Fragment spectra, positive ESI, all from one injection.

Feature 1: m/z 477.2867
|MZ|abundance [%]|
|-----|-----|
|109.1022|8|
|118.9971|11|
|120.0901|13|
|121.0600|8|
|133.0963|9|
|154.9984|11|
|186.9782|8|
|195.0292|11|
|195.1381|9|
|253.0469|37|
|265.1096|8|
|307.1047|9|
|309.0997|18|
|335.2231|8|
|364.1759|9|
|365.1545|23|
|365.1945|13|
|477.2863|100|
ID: No annotation. Observed at 8.8 min.

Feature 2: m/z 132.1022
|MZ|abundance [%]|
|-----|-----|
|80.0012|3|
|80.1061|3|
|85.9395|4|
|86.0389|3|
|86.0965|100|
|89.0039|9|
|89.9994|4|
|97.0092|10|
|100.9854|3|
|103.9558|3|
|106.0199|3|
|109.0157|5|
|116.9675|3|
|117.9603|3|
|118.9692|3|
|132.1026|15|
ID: Ion C6H14NO2+, likely [M+H]+ of C6H13NO2; structure open. Observed at 8.7 min.
Peaks: m/z 132.1026 C6H14NO2+ precursor | m/z 86.0965 C5H12N+ loss of CH2O2
Structure candidates for C6H13NO2 [M+H]+, most likely first: Leucine, CC(C)CC(N)C(=O)O 0.50 | Isoleucine, CCC(C)C(N)C(=O)O 0.07 | something else 0.43

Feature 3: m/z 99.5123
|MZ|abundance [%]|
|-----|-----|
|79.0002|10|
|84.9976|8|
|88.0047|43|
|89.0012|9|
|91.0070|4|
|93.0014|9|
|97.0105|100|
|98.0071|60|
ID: Not annotated. Observed at 6.8 min.

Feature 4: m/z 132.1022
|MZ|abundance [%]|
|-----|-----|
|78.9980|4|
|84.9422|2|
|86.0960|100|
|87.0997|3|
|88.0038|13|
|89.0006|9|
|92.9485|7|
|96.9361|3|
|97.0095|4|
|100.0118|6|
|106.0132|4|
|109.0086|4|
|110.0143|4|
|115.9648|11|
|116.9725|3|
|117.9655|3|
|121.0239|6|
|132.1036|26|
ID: Ion C6H14NO2+, likely [M+H]+ of C6H13NO2; structure open. Class: Carboxylic acids and derivatives. Observed at 8.8 min.
Peaks: m/z 132.1036 C6H14NO2+ precursor | m/z 86.0960 C5H12N+ loss of CH2O2
Structure candidates for C6H13NO2 [M+H]+, most likely first: Leucine, CC(C)CC(N)C(=O)O 0.13 | Isoleucine, CCC(C)C(N)C(=O)O 0.06 | Norleucine, CCCCC(N)C(=O)O 0.04 | something else 0.77

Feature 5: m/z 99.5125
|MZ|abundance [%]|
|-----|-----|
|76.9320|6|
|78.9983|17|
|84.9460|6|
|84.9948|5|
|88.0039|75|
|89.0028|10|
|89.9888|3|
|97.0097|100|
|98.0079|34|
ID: No confident match or formula. Observed at 7.4 min.

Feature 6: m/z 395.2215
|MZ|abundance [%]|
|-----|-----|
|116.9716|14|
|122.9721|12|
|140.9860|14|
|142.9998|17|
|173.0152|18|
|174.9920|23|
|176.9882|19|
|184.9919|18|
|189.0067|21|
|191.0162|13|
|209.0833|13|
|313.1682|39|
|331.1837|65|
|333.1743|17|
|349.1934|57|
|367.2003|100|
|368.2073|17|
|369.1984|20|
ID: Unassigned. Observed at 7.2 min.

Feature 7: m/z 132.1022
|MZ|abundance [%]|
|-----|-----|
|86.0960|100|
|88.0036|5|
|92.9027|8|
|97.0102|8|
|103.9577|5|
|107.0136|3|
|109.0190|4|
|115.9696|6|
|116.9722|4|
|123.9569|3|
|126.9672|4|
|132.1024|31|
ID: Ion C6H14NO2+, likely [M+H]+ of C6H13NO2; structure open. Observed at 9.7 min.
Peaks: m/z 132.1024 C6H14NO2+ precursor | m/z 86.0960 C5H12N+ loss of CH2O2
Structure candidates for C6H13NO2 [M+H]+, most likely first: Leucine, CC(C)CC(N)C(=O)O 0.13 | Isoleucine, CCC(C)C(N)C(=O)O 0.06 | Norleucine, CCCCC(N)C(=O)O 0.04 | something else 0.77

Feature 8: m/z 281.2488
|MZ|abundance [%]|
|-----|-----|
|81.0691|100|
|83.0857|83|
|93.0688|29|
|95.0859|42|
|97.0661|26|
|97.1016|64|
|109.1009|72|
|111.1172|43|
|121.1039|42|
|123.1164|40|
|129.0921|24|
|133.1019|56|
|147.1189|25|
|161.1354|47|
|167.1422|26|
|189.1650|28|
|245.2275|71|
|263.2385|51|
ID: Composition C18H33O2+; not identified further. Observed at 6.9 min.
Peaks: m/z 263.2385 C18H31O+ loss of H2O | m/z 245.2275 C18H29+ loss of 2 H2O | m/z 133.1019 C10H13+ loss of C8H20O2 | m/z 129.0921 C7H13O2+ loss of C11H20 | m/z 123.1164 C9H15+ loss of C9H18O2 | m/z 111.1172 C8H15+ loss of C10H18O2 | m/z 109.1009 C8H13+ loss of C10H20O2 | m/z 97.1016 C7H13+ loss of C11H20O2 | m/z 95.0859 C7H11+ loss of C11H22O2 | m/z 83.0857 C6H11+ loss of C12H22O2 | m/z 81.0691 C6H9+

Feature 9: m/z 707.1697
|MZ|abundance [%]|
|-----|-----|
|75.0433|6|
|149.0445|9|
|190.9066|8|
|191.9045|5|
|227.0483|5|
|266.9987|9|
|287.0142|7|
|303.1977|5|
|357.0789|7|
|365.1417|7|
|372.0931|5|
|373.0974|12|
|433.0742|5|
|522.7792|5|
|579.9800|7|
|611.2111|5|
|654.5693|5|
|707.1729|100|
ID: No annotation. Observed at 8.5 min.

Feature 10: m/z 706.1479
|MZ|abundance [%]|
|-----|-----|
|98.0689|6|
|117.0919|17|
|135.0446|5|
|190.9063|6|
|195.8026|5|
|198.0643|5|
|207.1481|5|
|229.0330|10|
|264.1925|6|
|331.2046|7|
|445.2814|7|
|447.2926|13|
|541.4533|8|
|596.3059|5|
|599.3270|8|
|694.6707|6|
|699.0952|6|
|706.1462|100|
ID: No annotation. Observed at 9.0 min.

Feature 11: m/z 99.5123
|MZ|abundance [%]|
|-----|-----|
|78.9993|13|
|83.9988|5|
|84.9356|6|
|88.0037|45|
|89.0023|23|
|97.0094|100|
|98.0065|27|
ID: Unassigned. Observed at 7.4 min.

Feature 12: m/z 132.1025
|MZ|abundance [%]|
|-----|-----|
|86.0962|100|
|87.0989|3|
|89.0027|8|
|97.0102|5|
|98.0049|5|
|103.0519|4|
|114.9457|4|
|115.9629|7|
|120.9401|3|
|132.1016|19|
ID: Ion C6H14NO2+, likely [M+H]+ of C6H13NO2; structure open. Observed at 7.1 min.
Peaks: m/z 132.1016 C6H14NO2+ precursor | m/z 86.0962 C5H12N+ loss of CH2O2
Structure candidates for C6H13NO2 [M+H]+, most likely first: Leucine, CC(C)CC(N)C(=O)O 0.13 | Isoleucine, CCC(C)C(N)C(=O)O 0.06 | Norleucine, CCCCC(N)C(=O)O 0.04 | something else 0.77

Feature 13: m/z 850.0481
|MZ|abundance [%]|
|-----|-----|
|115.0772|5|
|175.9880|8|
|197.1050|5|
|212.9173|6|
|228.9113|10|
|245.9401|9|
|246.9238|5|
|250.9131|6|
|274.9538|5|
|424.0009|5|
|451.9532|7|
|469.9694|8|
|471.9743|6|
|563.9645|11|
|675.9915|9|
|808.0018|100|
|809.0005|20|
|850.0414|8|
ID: Unassigned. Observed at 8.3 min.

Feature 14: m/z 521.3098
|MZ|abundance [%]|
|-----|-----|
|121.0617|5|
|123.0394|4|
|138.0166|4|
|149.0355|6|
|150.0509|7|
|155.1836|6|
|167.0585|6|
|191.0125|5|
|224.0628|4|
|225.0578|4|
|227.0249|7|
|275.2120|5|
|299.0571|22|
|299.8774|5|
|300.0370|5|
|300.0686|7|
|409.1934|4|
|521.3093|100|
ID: Unassigned. Observed at 9.9 min.

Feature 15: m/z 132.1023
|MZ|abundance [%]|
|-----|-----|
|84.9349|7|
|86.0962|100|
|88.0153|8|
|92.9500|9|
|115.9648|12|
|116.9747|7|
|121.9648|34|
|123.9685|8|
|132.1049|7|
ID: Ion C6H14NO2+, likely [M+H]+ of C6H13NO2; structure open. Class: Carboxylic acids and derivatives. Observed at 10.0 min.
Peaks: m/z 86.0962 C5H12N+ loss of CH2O2
Structure candidates for C6H13NO2 [M+H]+, most likely first: Isoleucine, CCC(C)C(N)C(=O)O 0.20 | Leucine, CC(C)CC(N)C(=O)O 0.05 | something else 0.75

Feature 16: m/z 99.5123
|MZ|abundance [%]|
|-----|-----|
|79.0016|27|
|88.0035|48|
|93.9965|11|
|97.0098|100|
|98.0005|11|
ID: No confident match or formula. Observed at 9.1 min.

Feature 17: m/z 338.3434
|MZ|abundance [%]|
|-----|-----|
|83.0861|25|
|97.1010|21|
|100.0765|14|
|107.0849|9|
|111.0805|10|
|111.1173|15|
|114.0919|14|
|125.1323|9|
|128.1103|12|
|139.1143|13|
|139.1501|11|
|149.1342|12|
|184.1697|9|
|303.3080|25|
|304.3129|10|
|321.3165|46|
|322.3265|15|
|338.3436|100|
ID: Ion C22H44NO+, likely [M+H]+ of C22H43NO; structure open. Class: Fatty Acyls. Observed at 8.1 min.
Peaks: m/z 338.3436 C22H44NO+ precursor | m/z 321.3165 C22H41O+ loss of NH3 | m/z 184.1697 C11H22NO+ loss of C11H22 | m/z 125.1323 C9H17+ | m/z 114.0919 C6H12NO+ | m/z 111.1173 C8H15+ | m/z 111.0805 C7H11O+ | m/z 107.0849 C8H11+ | m/z 100.0765 C5H10NO+ | m/z 97.1010 C7H13+ | m/z 83.0861 C6H11+

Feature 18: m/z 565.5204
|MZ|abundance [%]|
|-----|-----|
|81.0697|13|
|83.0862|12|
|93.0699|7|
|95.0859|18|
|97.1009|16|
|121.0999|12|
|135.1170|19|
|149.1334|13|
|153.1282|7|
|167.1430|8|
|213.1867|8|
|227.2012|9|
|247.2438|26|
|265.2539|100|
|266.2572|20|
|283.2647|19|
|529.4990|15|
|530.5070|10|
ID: Composition C36H69O4+; not identified further. Observed at 7.4 min.
Peaks: m/z 529.4990 C36H65O2+ loss of 2 H2O | m/z 283.2647 C18H35O2+ | m/z 265.2539 C18H33O+ | m/z 227.2012 C14H27O2+ | m/z 167.1430 C11H19O+ | m/z 153.1282 C10H17O+ | m/z 149.1334 C11H17+ | m/z 135.1170 C10H15+ | m/z 97.1009 C7H13+ | m/z 95.0859 C7H11+ | m/z 93.0699 C7H9+ | m/z 83.0862 C6H11+ | m/z 81.0697 C6H9+

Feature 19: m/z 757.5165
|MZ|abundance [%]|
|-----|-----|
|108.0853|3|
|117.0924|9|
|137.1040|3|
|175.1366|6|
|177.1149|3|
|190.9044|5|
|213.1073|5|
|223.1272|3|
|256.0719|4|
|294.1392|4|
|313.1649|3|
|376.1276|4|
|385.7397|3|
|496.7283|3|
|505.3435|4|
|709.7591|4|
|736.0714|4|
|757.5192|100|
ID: Not annotated. Observed at 8.3 min.

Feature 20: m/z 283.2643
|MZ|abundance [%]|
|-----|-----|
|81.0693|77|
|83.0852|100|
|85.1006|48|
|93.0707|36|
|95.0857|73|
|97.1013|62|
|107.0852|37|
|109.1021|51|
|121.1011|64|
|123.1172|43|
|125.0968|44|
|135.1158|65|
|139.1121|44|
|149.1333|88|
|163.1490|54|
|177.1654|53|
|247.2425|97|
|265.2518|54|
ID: Composition C18H35O2+; not identified further. Possibly formed in the source. Observed at 7.4 min.
Peaks: m/z 247.2425 C18H31+ loss of 2 H2O | m/z 149.1333 C11H17+ loss of C7H18O2 | m/z 139.1121 C9H15O+ loss of C9H20O | m/z 125.0968 C8H13O+ loss of C10H22O | m/z 123.1172 C9H15+ loss of C9H20O2 | m/z 121.1011 C9H13+ loss of C9H22O2 | m/z 109.1021 C8H13+ loss of C10H22O2 | m/z 107.0852 C8H11+ loss of C10H24O2 | m/z 97.1013 C7H13+ loss of C11H22O2 | m/z 95.0857 C7H11+ loss of C11H24O2 | m/z 93.0707 C7H9+ loss of C11H26O2 | m/z 85.1006 C6H13+ loss of C12H22O2 | m/z 83.0852 C6H11+ | m/z 81.0693 C6H9+

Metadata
Source: Homo sapiens
Acquired on: maXis
Run details: clinical group: rotavirus vaccine responder; cesarean delivery: Yes; treatment: antibiotic use: <1 month; extract: 90% ethanol; material: stool
Data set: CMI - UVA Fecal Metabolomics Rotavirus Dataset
